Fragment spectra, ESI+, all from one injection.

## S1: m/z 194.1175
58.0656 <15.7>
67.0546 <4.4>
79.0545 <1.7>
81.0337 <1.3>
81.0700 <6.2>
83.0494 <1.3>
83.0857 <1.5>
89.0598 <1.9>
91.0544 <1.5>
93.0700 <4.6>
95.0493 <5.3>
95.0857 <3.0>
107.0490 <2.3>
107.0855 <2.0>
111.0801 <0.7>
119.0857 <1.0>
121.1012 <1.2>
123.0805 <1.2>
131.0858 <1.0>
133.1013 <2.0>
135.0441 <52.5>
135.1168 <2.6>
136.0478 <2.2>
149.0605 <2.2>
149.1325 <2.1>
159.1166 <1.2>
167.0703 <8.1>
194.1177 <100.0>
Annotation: Ion formula C11H16NO2+; adduct and structure open. Confidence 1.00. RT 4.0 min.
Structure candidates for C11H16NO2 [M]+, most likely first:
  (4-carboxyphenyl)methyl-trimethylazanium, C[N+](C)(C)Cc1ccc(C(=O)O)cc1: 0.30
  not listed: 0.70
Peak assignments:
  58.0656: C3H8N+
  67.0546: C5H7+
  81.0700: C6H9+
  93.0700: C7H9+
  95.0493: C6H7O+ (loss of C5H9NO)
  95.0857: C7H11+ (loss of C4H5NO2)
  107.0490: C7H7O+ (loss of C4H9NO)
  135.0441: C8H7O2+ (loss of C3H9N)
  135.1168: C10H15+ (loss of CHNO2)
  149.0605: C9H9O2+ (loss of C2H7N)
  194.1177: C11H16NO2+ (precursor)

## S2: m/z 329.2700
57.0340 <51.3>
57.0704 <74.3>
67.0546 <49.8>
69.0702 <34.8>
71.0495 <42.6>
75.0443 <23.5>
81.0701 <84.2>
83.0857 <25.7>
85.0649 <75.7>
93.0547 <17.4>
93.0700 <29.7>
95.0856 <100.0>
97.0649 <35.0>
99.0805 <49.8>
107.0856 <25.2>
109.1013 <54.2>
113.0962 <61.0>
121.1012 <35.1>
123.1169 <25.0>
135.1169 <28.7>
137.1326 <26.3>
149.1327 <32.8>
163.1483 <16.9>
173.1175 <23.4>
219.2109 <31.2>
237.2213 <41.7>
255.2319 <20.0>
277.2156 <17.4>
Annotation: Ion formula C19H37O4+; adduct and structure open. Confidence 1.00. RT 4.0 min.
Peak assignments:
  57.0340: C3H5O+
  57.0704: C4H9+
  67.0546: C5H7+
  69.0702: C5H9+
  71.0495: C4H7O+
  75.0443: C3H7O2+
  81.0701: C6H9+
  83.0857: C6H11+
  85.0649: C5H9O+
  93.0547: C3H9O3+
  93.0700: C7H9+
  95.0856: C7H11+
  97.0649: C6H9O+
  99.0805: C6H11O+
  107.0856: C8H11+
  109.1013: C8H13+
  113.0962: C7H13O+
  121.1012: C9H13+
  123.1169: C9H15+
  135.1169: C10H15+
  137.1326: C10H17+
  149.1327: C11H17+
  163.1483: C12H19+
  173.1175: C9H17O3+
  219.2109: C16H27+
  237.2213: C16H29O+ (loss of C3H8O3)
  255.2319: C16H31O2+ (loss of C3H6O2)
  277.2156: C18H29O2+ (loss of CH8O2)

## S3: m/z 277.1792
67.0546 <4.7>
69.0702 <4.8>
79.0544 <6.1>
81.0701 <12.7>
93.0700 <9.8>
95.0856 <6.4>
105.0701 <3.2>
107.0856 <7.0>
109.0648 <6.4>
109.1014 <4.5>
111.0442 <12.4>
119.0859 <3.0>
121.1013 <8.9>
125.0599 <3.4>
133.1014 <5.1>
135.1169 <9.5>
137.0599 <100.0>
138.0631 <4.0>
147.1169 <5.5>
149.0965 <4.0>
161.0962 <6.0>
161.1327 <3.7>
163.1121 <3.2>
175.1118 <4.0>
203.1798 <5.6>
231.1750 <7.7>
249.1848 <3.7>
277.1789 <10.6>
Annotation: Ion formula C17H25O3+; adduct and structure open. Confidence 1.00. RT 4.0 min.
Peak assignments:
  67.0546: C5H7+
  69.0702: C5H9+
  79.0544: C6H7+
  81.0701: C6H9+
  93.0700: C7H9+
  95.0856: C7H11+
  107.0856: C8H11+
  109.0648: C7H9O+
  109.1014: C8H13+
  111.0442: C6H7O2+
  121.1013: C9H13+
  133.1014: C10H13+
  135.1169: C10H15+
  137.0599: C8H9O2+
  147.1169: C11H15+
  161.0962: C11H13O+
  175.1118: C12H15O+
  203.1798: C15H23+ (loss of C2H2O3)
  231.1750: C16H23O+ (loss of CH2O2)
  277.1789: C17H25O3+ (precursor)

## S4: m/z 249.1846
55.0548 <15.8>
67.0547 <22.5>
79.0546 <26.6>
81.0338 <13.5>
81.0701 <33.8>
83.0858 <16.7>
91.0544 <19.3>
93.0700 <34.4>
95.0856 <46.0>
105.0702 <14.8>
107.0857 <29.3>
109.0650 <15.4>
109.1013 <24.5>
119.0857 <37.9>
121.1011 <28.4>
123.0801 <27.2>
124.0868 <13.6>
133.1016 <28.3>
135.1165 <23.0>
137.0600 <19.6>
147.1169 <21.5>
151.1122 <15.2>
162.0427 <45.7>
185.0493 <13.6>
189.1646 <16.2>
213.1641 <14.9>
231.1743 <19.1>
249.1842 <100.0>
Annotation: Ion formula C16H25O2+; adduct and structure open. Confidence 1.00. RT 4.1 min.
Peak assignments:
  55.0548: C4H7+
  67.0547: C5H7+
  79.0546: C6H7+
  81.0338: C5H5O+
  81.0701: C6H9+
  83.0858: C6H11+
  91.0544: C7H7+
  93.0700: C7H9+
  95.0856: C7H11+
  105.0702: C8H9+
  107.0857: C8H11+
  109.0650: C7H9O+
  109.1013: C8H13+
  119.0857: C9H11+
  121.1011: C9H13+
  123.0801: C8H11O+
  133.1016: C10H13+
  135.1165: C10H15+
  137.0600: C8H9O2+
  147.1169: C11H15+
  151.1122: C10H15O+ (loss of C6H10O)
  189.1646: C14H21+ (loss of C2H4O2)
  213.1641: C16H21+ (loss of 2 H2O)
  231.1743: C16H23O+ (loss of H2O)
  249.1842: C16H25O2+ (precursor)

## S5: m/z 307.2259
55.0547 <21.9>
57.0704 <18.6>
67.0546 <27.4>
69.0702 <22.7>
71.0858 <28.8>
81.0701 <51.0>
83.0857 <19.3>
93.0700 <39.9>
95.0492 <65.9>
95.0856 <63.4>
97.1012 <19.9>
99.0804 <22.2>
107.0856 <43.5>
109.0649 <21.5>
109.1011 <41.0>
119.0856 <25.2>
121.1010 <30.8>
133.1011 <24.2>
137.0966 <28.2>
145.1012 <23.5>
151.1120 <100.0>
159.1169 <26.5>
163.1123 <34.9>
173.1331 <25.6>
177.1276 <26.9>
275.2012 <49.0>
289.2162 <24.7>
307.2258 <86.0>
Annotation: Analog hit: FA 18:3;O | [M+H]+ | delta +12.0000 | +C. Formula C19H30O3, [M+H]+. The formula is firmer than the structure. RT 4.1 min.
Peak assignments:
  55.0547: C4H7+
  57.0704: C4H9+
  67.0546: C5H7+
  69.0702: C5H9+
  71.0858: C5H11+
  81.0701: C6H9+
  83.0857: C6H11+
  93.0700: C7H9+
  95.0492: C6H7O+
  95.0856: C7H11+
  97.1012: C7H13+
  99.0804: C6H11O+
  107.0856: C8H11+
  109.0649: C7H9O+
  109.1011: C8H13+
  119.0856: C9H11+
  121.1010: C9H13+
  133.1011: C10H13+
  137.0966: C9H13O+
  145.1012: C11H13+
  151.1120: C10H15O+
  159.1169: C12H15+
  163.1123: C11H15O+
  173.1331: C13H17+
  177.1276: C12H17O+
  289.2162: C19H29O2+ (loss of H2O)
  307.2258: C19H31O3+ (precursor)

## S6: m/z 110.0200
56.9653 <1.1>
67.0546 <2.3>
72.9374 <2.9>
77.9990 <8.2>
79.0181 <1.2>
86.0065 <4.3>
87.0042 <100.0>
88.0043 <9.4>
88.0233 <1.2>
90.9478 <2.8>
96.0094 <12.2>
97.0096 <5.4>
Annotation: No annotation. RT 4.1 min.

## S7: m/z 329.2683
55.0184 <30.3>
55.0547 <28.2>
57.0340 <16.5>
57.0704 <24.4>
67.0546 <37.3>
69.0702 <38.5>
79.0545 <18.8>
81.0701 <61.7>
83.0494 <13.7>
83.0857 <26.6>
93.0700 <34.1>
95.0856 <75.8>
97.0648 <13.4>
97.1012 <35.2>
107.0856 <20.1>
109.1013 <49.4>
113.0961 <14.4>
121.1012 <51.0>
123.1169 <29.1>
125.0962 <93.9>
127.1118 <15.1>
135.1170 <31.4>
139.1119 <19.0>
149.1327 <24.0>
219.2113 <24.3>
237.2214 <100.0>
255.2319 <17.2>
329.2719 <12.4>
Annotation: Likely formula C19H36O4 ([M+H]+, ion C19H37O4+). Confidence 0.94. RT 4.1 min.
Peak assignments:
  55.0184: C3H3O+
  55.0547: C4H7+
  57.0340: C3H5O+
  57.0704: C4H9+
  67.0546: C5H7+
  69.0702: C5H9+
  79.0545: C6H7+
  81.0701: C6H9+
  83.0494: C5H7O+
  83.0857: C6H11+
  93.0700: C7H9+
  95.0856: C7H11+
  97.0648: C6H9O+
  97.1012: C7H13+
  107.0856: C8H11+
  109.1013: C8H13+
  113.0961: C7H13O+
  121.1012: C9H13+
  123.1169: C9H15+
  125.0962: C8H13O+
  127.1118: C8H15O+
  135.1170: C10H15+
  139.1119: C9H15O+
  149.1327: C11H17+
  219.2113: C16H27+
  237.2214: C16H29O+ (loss of C3H8O3)
  255.2319: C16H31O2+ (loss of C3H6O2)
  329.2719: C19H37O4+ (precursor)

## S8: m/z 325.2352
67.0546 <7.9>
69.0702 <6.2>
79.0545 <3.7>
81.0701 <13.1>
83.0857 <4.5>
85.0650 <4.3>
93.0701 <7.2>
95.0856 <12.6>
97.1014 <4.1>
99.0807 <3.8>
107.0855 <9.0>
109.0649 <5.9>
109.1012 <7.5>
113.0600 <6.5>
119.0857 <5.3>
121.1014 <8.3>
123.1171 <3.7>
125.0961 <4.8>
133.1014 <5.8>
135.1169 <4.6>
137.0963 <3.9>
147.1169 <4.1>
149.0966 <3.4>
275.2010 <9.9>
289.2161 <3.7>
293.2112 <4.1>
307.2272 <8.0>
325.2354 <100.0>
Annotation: Ion formula C19H33O4+; adduct and structure open. Confidence 1.00. RT 4.2 min.
Peak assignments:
  67.0546: C5H7+
  69.0702: C5H9+
  79.0545: C6H7+
  81.0701: C6H9+
  83.0857: C6H11+
  85.0650: C5H9O+
  93.0701: C7H9+
  95.0856: C7H11+
  97.1014: C7H13+
  99.0807: C6H11O+
  107.0855: C8H11+
  109.0649: C7H9O+
  109.1012: C8H13+
  113.0600: C6H9O2+
  119.0857: C9H11+
  121.1014: C9H13+
  123.1171: C9H15+
  125.0961: C8H13O+
  133.1014: C10H13+
  135.1169: C10H15+
  137.0963: C9H13O+
  147.1169: C11H15+
  149.0966: C10H13O+
  275.2010: C18H27O2+ (loss of CH6O2)
  289.2161: C19H29O2+ (loss of 2 H2O)
  293.2112: C18H29O3+ (loss of CH4O)
  307.2272: C19H31O3+ (loss of H2O)
  325.2354: C19H33O4+ (precursor)

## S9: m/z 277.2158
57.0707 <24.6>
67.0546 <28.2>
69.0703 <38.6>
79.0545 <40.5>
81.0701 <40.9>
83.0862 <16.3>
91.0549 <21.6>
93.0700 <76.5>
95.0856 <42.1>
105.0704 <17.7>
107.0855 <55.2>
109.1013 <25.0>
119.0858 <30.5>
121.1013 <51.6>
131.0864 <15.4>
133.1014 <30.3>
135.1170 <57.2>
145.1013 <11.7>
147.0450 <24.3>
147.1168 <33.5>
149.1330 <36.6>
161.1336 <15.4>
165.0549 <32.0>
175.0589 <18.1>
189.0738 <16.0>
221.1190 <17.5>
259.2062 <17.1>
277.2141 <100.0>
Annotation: No annotation. RT 4.2 min.

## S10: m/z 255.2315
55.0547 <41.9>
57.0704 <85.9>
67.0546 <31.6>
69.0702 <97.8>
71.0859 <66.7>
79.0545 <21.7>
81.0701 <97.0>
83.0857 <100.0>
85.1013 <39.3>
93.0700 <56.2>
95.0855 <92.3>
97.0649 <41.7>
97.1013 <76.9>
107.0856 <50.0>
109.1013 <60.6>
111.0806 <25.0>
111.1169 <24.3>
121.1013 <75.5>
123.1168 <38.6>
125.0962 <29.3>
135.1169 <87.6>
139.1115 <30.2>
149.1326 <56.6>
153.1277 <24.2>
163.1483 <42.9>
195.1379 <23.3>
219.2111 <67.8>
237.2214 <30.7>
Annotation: Ion formula C16H31O2+; adduct and structure open. Confidence 1.00. RT 4.2 min.
Peak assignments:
  55.0547: C4H7+
  57.0704: C4H9+
  67.0546: C5H7+
  69.0702: C5H9+
  71.0859: C5H11+
  79.0545: C6H7+
  81.0701: C6H9+
  83.0857: C6H11+
  85.1013: C6H13+
  93.0700: C7H9+
  95.0855: C7H11+
  97.0649: C6H9O+
  97.1013: C7H13+
  107.0856: C8H11+
  109.1013: C8H13+
  111.0806: C7H11O+
  111.1169: C8H15+
  121.1013: C9H13+
  123.1168: C9H15+
  125.0962: C8H13O+
  135.1169: C10H15+
  139.1115: C9H15O+
  153.1277: C10H17O+
  219.2111: C16H27+ (loss of 2 H2O)
  237.2214: C16H29O+ (loss of H2O)

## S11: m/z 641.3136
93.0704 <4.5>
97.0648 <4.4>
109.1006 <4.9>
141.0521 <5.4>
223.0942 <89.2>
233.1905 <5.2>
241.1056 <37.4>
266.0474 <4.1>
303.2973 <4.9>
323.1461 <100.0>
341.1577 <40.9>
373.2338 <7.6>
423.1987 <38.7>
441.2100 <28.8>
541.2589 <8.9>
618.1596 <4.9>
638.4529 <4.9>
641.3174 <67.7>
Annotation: Likely formula C30H50O13 ([M+Na]+, ion C30H50NaO13+). Confidence 0.96. RT 4.3 min.
Peak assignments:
  93.0704: C7H9+
  97.0648: C6H9O+
  109.1006: C8H13+
  141.0521: C5H10NaO3+
  223.0942: C10H16NaO4+
  233.1905: C16H25O+
  241.1056: C10H18NaO5+
  323.1461: C15H24NaO6+
  373.2338: C21H34NaO4+
  423.1987: C20H32NaO8+
  541.2589: C25H42NaO11+
  641.3174: C30H50NaO13+ (precursor)

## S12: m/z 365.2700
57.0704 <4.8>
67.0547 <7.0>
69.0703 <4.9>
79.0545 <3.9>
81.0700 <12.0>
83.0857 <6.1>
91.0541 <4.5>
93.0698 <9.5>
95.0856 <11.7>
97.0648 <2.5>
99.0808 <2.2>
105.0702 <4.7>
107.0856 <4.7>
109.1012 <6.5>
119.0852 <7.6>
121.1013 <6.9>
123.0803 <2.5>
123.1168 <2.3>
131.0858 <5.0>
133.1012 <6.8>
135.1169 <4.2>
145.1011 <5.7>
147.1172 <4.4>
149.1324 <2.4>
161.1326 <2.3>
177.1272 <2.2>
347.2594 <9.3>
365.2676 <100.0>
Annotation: Ion formula C22H37O4+; adduct and structure open. Confidence 1.00. RT 4.3 min.
Peak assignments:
  57.0704: C4H9+
  67.0547: C5H7+
  69.0703: C5H9+
  79.0545: C6H7+
  81.0700: C6H9+
  83.0857: C6H11+
  91.0541: C7H7+
  93.0698: C7H9+
  95.0856: C7H11+
  97.0648: C6H9O+
  99.0808: C6H11O+
  105.0702: C8H9+
  107.0856: C8H11+
  109.1012: C8H13+
  119.0852: C9H11+
  121.1013: C9H13+
  123.0803: C8H11O+
  123.1168: C9H15+
  131.0858: C10H11+
  133.1012: C10H13+
  135.1169: C10H15+
  145.1011: C11H13+
  147.1172: C11H15+
  149.1324: C11H17+
  161.1326: C12H17+
  177.1272: C12H17O+
  347.2594: C22H35O3+ (loss of H2O)
  365.2676: C22H37O4+ (precursor)

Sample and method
Source given for the study: environmental samples
MS platform: Q Exactive
Preparation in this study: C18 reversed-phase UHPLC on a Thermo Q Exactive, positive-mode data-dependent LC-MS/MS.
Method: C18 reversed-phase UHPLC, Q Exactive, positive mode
Project: EMP 500 Metabolomics
